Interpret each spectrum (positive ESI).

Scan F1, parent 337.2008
strong (>30%): 151.0754 [C9H11O2+] 235.1327 [C14H19O3+] 319.2265 337.1998 [precursor]
medium (5-30%): 97.0289 [C5H5O2+] 107.0859 [C8H11+] 119.0858 [C9H11+] 123.0806 [C8H11O+] 189.1274 [C13H17O+] 207.1376 [C13H19O2+]
Identity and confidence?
Ion formula C19H29O5+; adduct and structure open. RT = 7.9 min

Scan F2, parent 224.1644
strong (>30%): 206.1540 [C13H20NO+ (H2O lost)] 224.1645 [precursor]
medium (5-30%): 164.1068 [C10H14NO+ (C3H8O lost)]
weak (<5%): 85.0290 [C4H5O2+] 150.0911 [C9H12NO+ (C4H10O lost)] 152.1070 [C9H14NO+ (C4H8O lost)] 163.0992 178.1220 [C11H16NO+ (C2H6O lost)]
Best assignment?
Ion formula C13H22NO2+; adduct and structure open. RT = 7.9 min

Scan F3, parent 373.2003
strong (>30%): 373.1995 [precursor]
medium (5-30%): 81.0706 [C6H9+] 93.0704 [C7H9+] 95.0861 [C7H11+] 105.0703 [C8H9+] 107.0860 [C8H11+] 109.0652 [C7H9O+] 119.0858 [C9H11+] 133.1014 355.1903 [C22H27O4+ (H2O lost)]
What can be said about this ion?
Ion formula C22H29O5+; adduct and structure open. RT = 7.9 min

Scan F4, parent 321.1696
strong (>30%): 81.0705 [C6H9+] 93.0705 [C7H9+] 95.0497 [C6H7O+] 95.0860 [C7H11+] 107.0860 [C8H11+] 109.0652 [C7H9O+] 109.1016 [C8H13+] 303.1591 [C18H23O4+ (H2O lost)] 321.1683 [precursor]
medium (5-30%): 91.0548 [C7H7+]
Best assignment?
Ion formula C18H25O5+; adduct and structure open. RT = 7.9 min

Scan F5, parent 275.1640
strong (>30%): 275.1642 [precursor]
medium (5-30%): 81.0705 [C6H9+] 95.0860 [C7H11+] 105.0702 [C8H9+] 107.0859 [C8H11+] 119.0857 [C9H11+] 133.1012 145.1012 215.1429 [C15H19O+ (C2H4O2 lost)] 257.1541 [C17H21O2+ (H2O lost)]
Identity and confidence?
Ion formula C17H23O3+; adduct and structure open. RT = 7.9 min

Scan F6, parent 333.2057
strong (>30%): 81.0705 [C6H9+] 93.0704 [C7H9+] 95.0496 [C6H7O+] 95.0860 [C7H11+] 107.0859 [C8H11+] 111.0444 [C6H7O2+] 119.0858 [C9H11+] 161.0961 [C11H13O+] 315.1955 [C20H27O3+ (H2O lost)] 333.2050 [precursor]
What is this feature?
C20H29O4+; most likely C20H28O4 as [M+H]+. No structure assigned. RT = 8.0 min

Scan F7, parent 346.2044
strong (>30%): 110.0604 [C6H8NO+] 158.0634 [C7H12NOS+] 176.0740 [C7H14NO2S+] 194.0846 [C7H16NO3S+] 298.2012 [C16H28NO4+ (CH4S lost)] 346.2049 [precursor]
medium (5-30%): 128.0708 [C6H10NO2+] 135.0806 [C9H11O+] 159.0475 [C7H11O2S+] 328.1942 [C17H30NO3S+ (H2O lost)]
Identity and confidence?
Tentative composition C17H32NO4S+. RT = 8.0 min

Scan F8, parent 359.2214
strong (>30%): 79.0549 [C6H7+] 81.0706 [C6H9+] 91.0547 [C7H7+] 93.0704 [C7H9+] 95.0861 [C7H11+] 105.0703 [C8H9+] 119.0858 [C9H11+] 131.0856 133.1014 359.2228 [precursor]
Annotation?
C22H31O4+; most likely C22H30O4 as [M+H]+. No structure assigned. RT = 8.0 min.
Candidates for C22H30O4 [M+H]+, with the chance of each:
  0.24 Canrenoic acid, CC12CCC(=O)C=C1C=CC1C2CCC2(C)C1CCC2(O)CCC(=O)O
  0.04 13-epi-13-J4-NeuroP, CCC1C(=O)C=CC1C=CC(O)CC=CCC=CCC=CCCC(=O)O
  0.72 something else

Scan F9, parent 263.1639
strong (>30%): 137.0598 [C8H9O2+] 263.1640 [precursor]
medium (5-30%): 81.0705 [C6H9+] 119.0858 [C9H11+] 133.1013 161.0961 [C11H13O+] 161.1325 [C12H17+] 171.1169 [C13H15+ (C3H8O3 lost)] 189.1274 [C13H17O+ (C3H6O2 lost)] 245.1537 [C16H21O2+ (H2O lost)]
Best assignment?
Ion formula C16H23O3+; adduct and structure open. RT = 8.0 min

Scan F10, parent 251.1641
strong (>30%): 95.0860 [C7H11+] 109.1015 [C8H13+] 191.1066 [C12H15O2+ (C3H8O lost)] 193.1224 [C12H17O2+ (C3H6O lost)] 233.1535 [C15H21O2+ (H2O lost)] 251.1636 [precursor]
medium (5-30%): 121.1014 145.1012 215.1429 [C15H19O+ (2 H2O lost)] 233.1176
Annotation?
Formula only (level 4): ion C15H23O3+; adduct uncertain. RT = 8.1 min

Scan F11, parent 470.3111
strong (>30%): 91.0547 [C7H7+] 93.0704 [C7H9+] 105.0702 [C8H9+] 117.0701 [C9H9+] 129.0700 [C10H9+] 131.0856 143.0856 [C11H11+] 169.1011 [C13H13+] 185.1325 [C14H17+] 209.1326 [C16H17+]
What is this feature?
Ion formula C25H44NO7+; adduct and structure open. RT = 8.1 min

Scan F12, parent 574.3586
strong (>30%): 104.1074 [C5H14NO+] 574.3592 [precursor]
medium (5-30%): 86.0970 [C5H12N+] 132.1021 [C6H14NO2+]
What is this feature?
Ion C29H52NO10+; neutral C29H51NO10, RDBE 5; structure open. RT = 8.1 min

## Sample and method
Source given for the study: environmental samples
Acquired on: Q Exactive
Preparation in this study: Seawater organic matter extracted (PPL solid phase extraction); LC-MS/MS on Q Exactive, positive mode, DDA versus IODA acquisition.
Sample: material: seawater dissolved organic matter; method: DDA acquisition, positive mode
Title: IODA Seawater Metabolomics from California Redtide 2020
